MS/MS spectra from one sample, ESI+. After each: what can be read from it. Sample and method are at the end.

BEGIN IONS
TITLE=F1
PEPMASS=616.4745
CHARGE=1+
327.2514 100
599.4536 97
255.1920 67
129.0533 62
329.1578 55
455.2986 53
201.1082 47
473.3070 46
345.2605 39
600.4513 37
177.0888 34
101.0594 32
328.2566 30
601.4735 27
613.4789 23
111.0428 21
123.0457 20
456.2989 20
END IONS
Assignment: Likely formula C34H62O8 ([M+NH4]+, ion C34H66NO8+). Elutes at 9.0 min.
Annotated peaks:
101.0594 = C5H9O2+
111.0428 = C6H7O2+
129.0533 = C6H9O3+
177.0888 = C11H13O2+
255.1920 = C15H27O3+
327.2514 = C19H35O4+
329.1578 = C16H25O7+
345.2605 = C19H37O5+
473.3070 = C25H45O8+
599.4536 = C34H63O8+ (NH3 lost)

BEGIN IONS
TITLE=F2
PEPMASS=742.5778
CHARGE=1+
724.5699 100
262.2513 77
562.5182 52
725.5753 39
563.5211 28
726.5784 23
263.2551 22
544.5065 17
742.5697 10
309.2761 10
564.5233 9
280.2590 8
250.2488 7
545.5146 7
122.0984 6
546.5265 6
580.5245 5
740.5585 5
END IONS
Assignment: Likely formula C42H79NO9 ([M+H]+, ion C42H80NO9+). Class: Sphingolipids. Elutes at 9.2 min.
Annotated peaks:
250.2488 = C17H32N+
262.2513 = C18H32N+
280.2590 = C18H34NO+
309.2761 = C20H37O2+
544.5065 = C36H66NO2+
545.5146 = C33H69O5+
546.5265 = C36H68NO2+
562.5182 = C36H68NO3+
563.5211 = C40H67O+
580.5245 = C36H70NO4+
724.5699 = C42H78NO8+ (H2O lost)
742.5697 = C42H80NO9+ (precursor)

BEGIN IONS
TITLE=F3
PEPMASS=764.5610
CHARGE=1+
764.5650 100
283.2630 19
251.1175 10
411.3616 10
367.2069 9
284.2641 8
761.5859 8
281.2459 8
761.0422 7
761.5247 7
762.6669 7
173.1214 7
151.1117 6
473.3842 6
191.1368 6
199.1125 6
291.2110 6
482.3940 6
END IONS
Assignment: [M+Na]+ of HexCer 36:2;O3, C42H79NO9. This ion alone may not settle the call. Elutes at 9.2 min.
Annotated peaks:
151.1117 = C10H15O+
199.1125 = C14H15O+
283.2630 = C18H35O2+
291.2110 = C22H27+
473.3842 = C27H53O6+
482.3940 = C30H53NNaO2+
764.5650 = C42H79NNaO9+ (precursor)

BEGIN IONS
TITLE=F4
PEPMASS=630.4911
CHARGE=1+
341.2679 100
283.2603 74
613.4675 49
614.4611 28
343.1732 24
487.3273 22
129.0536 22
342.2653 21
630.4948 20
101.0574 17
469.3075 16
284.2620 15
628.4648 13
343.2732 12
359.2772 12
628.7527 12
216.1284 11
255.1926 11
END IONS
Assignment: Ion formula C35H68NO8+; adduct and structure open. Elutes at 9.3 min.
Annotated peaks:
101.0574 = C5H9O2+
129.0536 = C6H9O3+
255.1926 = C15H27O3+
283.2603 = C18H35O2+
341.2679 = C20H37O4+
342.2653 = C19H36NO4+
343.1732 = C17H27O7+
359.2772 = C20H39O5+
487.3273 = C26H47O8+
613.4675 = C35H65O8+ (NH3 lost)
614.4611 = C34H64NO8+ (CH4 lost)
630.4948 = C35H68NO8+ (precursor)

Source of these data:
Organism or sample type: Homo sapiens
MS platform: maXis
Material: skin swab
Study: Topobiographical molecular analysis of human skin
